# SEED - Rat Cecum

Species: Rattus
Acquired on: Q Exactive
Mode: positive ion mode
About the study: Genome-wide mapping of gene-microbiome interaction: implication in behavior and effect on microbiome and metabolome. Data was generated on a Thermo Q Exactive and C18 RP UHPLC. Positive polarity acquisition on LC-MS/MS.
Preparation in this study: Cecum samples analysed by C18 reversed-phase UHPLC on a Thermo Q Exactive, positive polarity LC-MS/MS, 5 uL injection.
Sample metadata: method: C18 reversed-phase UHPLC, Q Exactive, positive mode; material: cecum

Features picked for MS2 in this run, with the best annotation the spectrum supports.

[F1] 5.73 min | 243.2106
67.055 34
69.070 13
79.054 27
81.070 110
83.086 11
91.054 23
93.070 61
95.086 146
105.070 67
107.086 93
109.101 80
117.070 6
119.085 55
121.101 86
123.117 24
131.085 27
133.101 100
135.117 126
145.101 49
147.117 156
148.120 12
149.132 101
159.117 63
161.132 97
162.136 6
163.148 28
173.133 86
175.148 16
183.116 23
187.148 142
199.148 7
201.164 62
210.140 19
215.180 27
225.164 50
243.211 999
The ion is C18H27+.
Peak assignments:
67.055 C5H7+
69.070 C5H9+
79.054 C6H7+
81.070 C6H9+
83.086 C6H11+
91.054 C7H7+
93.070 C7H9+
95.086 C7H11+
105.070 C8H9+
107.086 C8H11+
109.101 C8H13+
119.085 C9H11+
121.101 C9H13+
123.117 C9H15+
131.085 C10H11+
133.101 C10H13+
135.117 C10H15+
145.101 C11H13+
147.117 C11H15+
149.132 C11H17+
159.117 C12H15+
161.132 C12H17+
163.148 C12H19+
173.133 C13H17+
175.148 C13H19+
187.148 C14H19+
199.148 C15H19+
201.164 C15H21+
215.180 C16H23+
243.211 C18H27+ (precursor)

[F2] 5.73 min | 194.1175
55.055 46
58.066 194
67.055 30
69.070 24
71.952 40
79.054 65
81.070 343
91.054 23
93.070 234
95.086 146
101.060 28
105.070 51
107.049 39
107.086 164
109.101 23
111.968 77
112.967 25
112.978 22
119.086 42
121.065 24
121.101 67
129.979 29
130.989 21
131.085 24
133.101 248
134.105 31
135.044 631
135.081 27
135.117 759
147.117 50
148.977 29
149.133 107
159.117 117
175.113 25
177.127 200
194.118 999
The ion is C11H16NO2+.
Possible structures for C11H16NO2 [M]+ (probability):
30% (4-carboxyphenyl)methyl-trimethylazanium, C[N+](C)(C)Cc1ccc(C(=O)O)cc1
70% none of these
Peak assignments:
55.055 C4H7+
58.066 C3H8N+
79.054 C6H7+
81.070 C6H9+
93.070 C7H9+
95.086 C7H11+
105.070 C8H9+
107.049 C7H7O+
107.086 C8H11+
119.086 C9H11+
121.101 C9H13+
133.101 C10H13+
135.044 C8H7O2+
135.117 C10H15+
194.118 C11H16NO2+ (precursor)

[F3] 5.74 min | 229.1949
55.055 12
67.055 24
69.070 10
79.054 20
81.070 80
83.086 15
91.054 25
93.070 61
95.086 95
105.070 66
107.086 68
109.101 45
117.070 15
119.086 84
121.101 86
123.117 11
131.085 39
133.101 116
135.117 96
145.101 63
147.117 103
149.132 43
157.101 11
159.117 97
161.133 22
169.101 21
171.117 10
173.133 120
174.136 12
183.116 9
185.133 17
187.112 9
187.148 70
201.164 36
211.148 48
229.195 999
The ion is C17H25+.
Peak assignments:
55.055 C4H7+
67.055 C5H7+
69.070 C5H9+
79.054 C6H7+
81.070 C6H9+
83.086 C6H11+
91.054 C7H7+
93.070 C7H9+
95.086 C7H11+
105.070 C8H9+
107.086 C8H11+
109.101 C8H13+
117.070 C9H9+
119.086 C9H11+
121.101 C9H13+
123.117 C9H15+
131.085 C10H11+
133.101 C10H13+
135.117 C10H15+
145.101 C11H13+
147.117 C11H15+
149.132 C11H17+
157.101 C12H13+
159.117 C12H15+
161.133 C12H17+
171.117 C13H15+
173.133 C13H17+
185.133 C14H17+
187.148 C14H19+
201.164 C15H21+
229.195 C17H25+ (precursor)

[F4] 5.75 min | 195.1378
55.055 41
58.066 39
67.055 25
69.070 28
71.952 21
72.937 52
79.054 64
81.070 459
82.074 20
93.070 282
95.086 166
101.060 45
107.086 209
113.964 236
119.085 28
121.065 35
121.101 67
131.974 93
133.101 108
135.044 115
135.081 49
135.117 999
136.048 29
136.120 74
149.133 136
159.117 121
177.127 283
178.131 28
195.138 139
C12H19O2+; most likely C12H18O2 as [M+H]+. No structure assigned. Class: Lactones.
Peak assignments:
55.055 C4H7+
79.054 C6H7+
81.070 C6H9+
93.070 C7H9+
95.086 C7H11+
101.060 C5H9O2+
107.086 C8H11+
121.101 C9H13+
133.101 C10H13+
135.081 C9H11O+
135.117 C10H15+
149.133 C11H17+
159.117 C12H15+
177.127 C12H17O+
195.138 C12H19O2+ (precursor)

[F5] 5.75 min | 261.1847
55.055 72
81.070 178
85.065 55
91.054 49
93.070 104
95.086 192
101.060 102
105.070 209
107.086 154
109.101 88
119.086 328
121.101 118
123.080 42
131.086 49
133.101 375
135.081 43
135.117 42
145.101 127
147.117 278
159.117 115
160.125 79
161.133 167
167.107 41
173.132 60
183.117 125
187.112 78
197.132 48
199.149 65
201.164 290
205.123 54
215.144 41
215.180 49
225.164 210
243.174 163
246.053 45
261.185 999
The ion is C17H25O2+.
Peak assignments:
55.055 C4H7+
81.070 C6H9+
85.065 C5H9O+
91.054 C7H7+
93.070 C7H9+
95.086 C7H11+
101.060 C5H9O2+
105.070 C8H9+
107.086 C8H11+
109.101 C8H13+
119.086 C9H11+
121.101 C9H13+
123.080 C8H11O+
131.086 C10H11+
133.101 C10H13+
135.081 C9H11O+
135.117 C10H15+
145.101 C11H13+
147.117 C11H15+
159.117 C12H15+
160.125 C12H16+•
161.133 C12H17+
167.107 C10H15O2+
173.132 C13H17+
183.117 C14H15+
187.112 C13H15O+
197.132 C15H17+
199.149 C15H19+
201.164 C15H21+
205.123 C13H17O2+
215.144 C15H19O+
215.180 C16H23+
225.164 C17H21+
243.174 C17H23O+
261.185 C17H25O2+ (precursor)

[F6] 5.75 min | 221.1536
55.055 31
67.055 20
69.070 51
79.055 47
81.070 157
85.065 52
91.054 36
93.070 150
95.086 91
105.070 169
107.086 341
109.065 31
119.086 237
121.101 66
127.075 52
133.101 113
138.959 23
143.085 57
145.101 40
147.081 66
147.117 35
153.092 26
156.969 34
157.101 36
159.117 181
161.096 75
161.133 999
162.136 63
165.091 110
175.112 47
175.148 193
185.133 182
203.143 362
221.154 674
The ion is C14H21O2+.
Peak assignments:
69.070 C5H9+
79.055 C6H7+
81.070 C6H9+
85.065 C5H9O+
93.070 C7H9+
95.086 C7H11+
105.070 C8H9+
107.086 C8H11+
119.086 C9H11+
121.101 C9H13+
127.075 C7H11O2+
133.101 C10H13+
143.085 C11H11+
145.101 C11H13+
147.081 C10H11O+
159.117 C12H15+
161.096 C11H13O+
161.133 C12H17+
165.091 C10H13O2+
175.112 C12H15O+
175.148 C13H19+
185.133 C14H17+
203.143 C14H19O+
221.154 C14H21O2+ (precursor)

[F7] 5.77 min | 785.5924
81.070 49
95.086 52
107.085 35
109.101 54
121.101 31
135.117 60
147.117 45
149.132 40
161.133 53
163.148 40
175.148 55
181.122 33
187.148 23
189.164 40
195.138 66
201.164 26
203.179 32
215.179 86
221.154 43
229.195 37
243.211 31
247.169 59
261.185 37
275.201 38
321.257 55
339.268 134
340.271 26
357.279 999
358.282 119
The ion is C48H81O8+. Class: Steroids and steroid derivatives.
Possible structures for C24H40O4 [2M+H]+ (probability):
30% Deoxycholic acid, CC(CCC(=O)O)C1CCC2C3CCC4CC(O)CCC4(C)C3CC(O)C12C
13% ChenoDeoxyCholic acid, CC(CCC(=O)O)C1CCC2C3C(O)CC4CC(O)CCC4(C)C3CCC12C
5% Hyodeoxycholic acid, CC(CCC(=O)O)C1CCC2C3CC(O)C4CC(O)CCC4(C)C3CCC12C
4% CC(CCC(=O)O)C1CCC2C3CCC4CC(O)CCC4(C)C3C(O)CC12C
3% 1beta,3alpha-Dihydroxy-5beta-cholan-24-oic Acid, CC(CCC(=O)O)C1CCC2C3CCC4CC(O)CC(O)C4(C)C3CCC12C
45% none of these
Peak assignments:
81.070 C6H9+
95.086 C7H11+
109.101 C8H13+
135.117 C10H15+
147.117 C11H15+
149.132 C11H17+
161.133 C12H17+
175.148 C13H19+
195.138 C12H19O2+
215.179 C16H23+
221.154 C14H21O2+
247.169 C16H23O2+
321.257 C24H33+
339.268 C24H35O+
357.279 C24H37O2+

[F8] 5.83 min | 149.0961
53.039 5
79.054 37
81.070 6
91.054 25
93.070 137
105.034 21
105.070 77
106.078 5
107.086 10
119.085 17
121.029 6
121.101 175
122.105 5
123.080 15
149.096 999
The ion is C10H13O+.
Peak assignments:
79.054 C6H7+
91.054 C7H7+
93.070 C7H9+
105.034 C7H5O+
105.070 C8H9+
107.086 C8H11+
119.085 C9H11+
121.101 C9H13+
123.080 C8H11O+
149.096 C10H13O+ (precursor)

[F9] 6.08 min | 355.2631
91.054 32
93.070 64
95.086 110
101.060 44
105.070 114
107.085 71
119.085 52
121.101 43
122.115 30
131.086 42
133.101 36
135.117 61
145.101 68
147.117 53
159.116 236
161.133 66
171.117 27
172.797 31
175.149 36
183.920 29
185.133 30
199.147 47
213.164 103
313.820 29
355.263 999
The ion is C24H35O2+. Class: Steroids and steroid derivatives.
Possible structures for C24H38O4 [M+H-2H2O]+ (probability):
12% Apocholic acid, CC(CCC(=O)O)C1CCC2=C3CCC4CC(O)CCC4(C)C3CC(O)C21C
8% CC(CCC(=O)O)C1CCC2C3CC(=O)C4CC(O)CCC4(C)C3CCC12C
8% 3a,7k-chenodeoxy-cholic-acid, CC(CCC(=O)O)C1CCC2C3C(=O)CC4CC(O)CCC4(C)C3CCC12C
72% none of these
Peak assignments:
91.054 C7H7+
93.070 C7H9+
95.086 C7H11+
101.060 C5H9O2+
105.070 C8H9+
107.085 C8H11+
119.085 C9H11+
121.101 C9H13+
131.086 C10H11+
133.101 C10H13+
135.117 C10H15+
145.101 C11H13+
147.117 C11H15+
159.116 C12H15+
161.133 C12H17+
171.117 C13H15+
175.149 C13H19+
185.133 C14H17+
199.147 C15H19+
213.164 C16H21+
355.263 C24H35O2+ (precursor)

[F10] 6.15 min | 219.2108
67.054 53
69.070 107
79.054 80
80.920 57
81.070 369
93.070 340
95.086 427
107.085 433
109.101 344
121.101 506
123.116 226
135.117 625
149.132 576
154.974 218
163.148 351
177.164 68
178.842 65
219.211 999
The ion is C16H27+.
Peak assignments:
67.054 C5H7+
69.070 C5H9+
79.054 C6H7+
81.070 C6H9+
93.070 C7H9+
95.086 C7H11+
107.085 C8H11+
109.101 C8H13+
121.101 C9H13+
123.116 C9H15+
135.117 C10H15+
149.132 C11H17+
163.148 C12H19+
177.164 C13H21+
219.211 C16H27+ (precursor)

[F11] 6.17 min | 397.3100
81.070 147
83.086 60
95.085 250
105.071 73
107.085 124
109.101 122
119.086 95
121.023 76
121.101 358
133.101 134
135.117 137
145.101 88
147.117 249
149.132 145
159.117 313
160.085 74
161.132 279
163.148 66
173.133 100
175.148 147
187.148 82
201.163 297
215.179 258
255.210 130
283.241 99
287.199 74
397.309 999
The ion is C27H41O2+.
Peak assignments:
81.070 C6H9+
83.086 C6H11+
95.085 C7H11+
105.071 C8H9+
107.085 C8H11+
109.101 C8H13+
119.086 C9H11+
121.101 C9H13+
133.101 C10H13+
135.117 C10H15+
145.101 C11H13+
147.117 C11H15+
149.132 C11H17+
159.117 C12H15+
161.132 C12H17+
163.148 C12H19+
173.133 C13H17+
175.148 C13H19+
187.148 C14H19+
201.163 C15H21+
215.179 C16H23+
255.210 C19H27+
397.309 C27H41O2+ (precursor)

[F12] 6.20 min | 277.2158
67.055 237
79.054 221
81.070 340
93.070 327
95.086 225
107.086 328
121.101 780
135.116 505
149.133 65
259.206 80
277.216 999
The ion is C18H29O2+. Class: Fatty Acyls.
Peak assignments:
67.055 C5H7+
79.054 C6H7+
81.070 C6H9+
93.070 C7H9+
95.086 C7H11+
107.086 C8H11+
121.101 C9H13+
135.116 C10H15+
149.133 C11H17+
259.206 C18H27O+
277.216 C18H29O2+ (precursor)

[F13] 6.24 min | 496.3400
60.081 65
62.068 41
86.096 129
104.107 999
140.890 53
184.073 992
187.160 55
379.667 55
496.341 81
Lipid: LPC 16:0 (C24H50NO7P, [M+H]+).
Peak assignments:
60.081 C3H10N+
86.096 C5H12N+
104.107 C5H14NO+
184.073 C5H15NO4P+
496.341 C24H51NO7P+ (precursor)

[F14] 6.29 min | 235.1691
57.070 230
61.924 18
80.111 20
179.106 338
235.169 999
C15H23O2+; most likely C15H22O2 as [M+H]+. No structure assigned.
Possible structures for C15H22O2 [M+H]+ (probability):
34% 3,5-Ditert-butyl-4-hydroxybenzaldehyde, CC(C)(C)c1cc(C=O)cc(C(C)(C)C)c1O
7% 3,5-Di-tert-butylsalicylaldehyde, CC(C)(C)c1cc(C=O)c(O)c(C(C)(C)C)c1
59% none of these
Peak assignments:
57.070 C4H9+
179.106 C11H15O2+
235.169 C15H23O2+ (precursor)

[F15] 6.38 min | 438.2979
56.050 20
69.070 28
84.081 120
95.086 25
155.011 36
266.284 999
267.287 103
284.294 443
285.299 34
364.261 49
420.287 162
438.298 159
LPE O-16:1, C21H44NO6P, [M+H]+ (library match). Class: ether lysophosphatidylethanolamine.
Peak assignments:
84.081 C5H10N+
95.086 C7H11+
155.011 C3H8O5P+
266.284 C18H36N+
284.294 C18H38NO+
364.261 C18H39NO4P+
420.287 C21H43NO5P+
438.298 C21H45NO6P+ (precursor)

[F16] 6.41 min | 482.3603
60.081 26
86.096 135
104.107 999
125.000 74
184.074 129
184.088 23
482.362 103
Lipid LPC O-16:0 (C24H52NO6P, [M+H]+), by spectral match. The spectrum gives chain length, not branching or attachment site. (ether lysophosphatidylcholine).
Peak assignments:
60.081 C3H10N+
86.096 C5H12N+
104.107 C5H14NO+
125.000 C2H6O4P+
184.074 C5H15NO4P+
482.362 C24H53NO6P+ (precursor)

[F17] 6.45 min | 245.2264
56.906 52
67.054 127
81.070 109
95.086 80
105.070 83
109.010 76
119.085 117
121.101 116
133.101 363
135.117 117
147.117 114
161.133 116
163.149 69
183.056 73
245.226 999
The ion is C18H29+.
Peak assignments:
67.054 C5H7+
81.070 C6H9+
95.086 C7H11+
105.070 C8H9+
119.085 C9H11+
121.101 C9H13+
133.101 C10H13+
135.117 C10H15+
147.117 C11H15+
161.133 C12H17+
163.149 C12H19+
245.226 C18H29+ (precursor)

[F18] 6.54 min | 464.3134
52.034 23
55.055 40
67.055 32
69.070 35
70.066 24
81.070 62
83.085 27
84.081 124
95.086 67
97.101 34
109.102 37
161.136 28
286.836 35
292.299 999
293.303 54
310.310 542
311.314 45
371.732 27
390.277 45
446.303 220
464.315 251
C23H47NO6P+; most likely C23H46NO6P as [M+H]+. No structure assigned. Class: Glycerophospholipids.
Possible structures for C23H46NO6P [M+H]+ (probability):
13% CCCCCC=CCC=CCCCCCCCCNCCOP(=O)(O)OCC(O)CO (in silico)
87% none of these
Peak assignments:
81.070 C6H9+
84.081 C5H10N+
95.086 C7H11+
292.299 C20H38N+
310.310 C20H40NO+
390.277 C20H41NO4P+
446.303 C23H45NO5P+
464.315 C23H47NO6P+ (precursor)
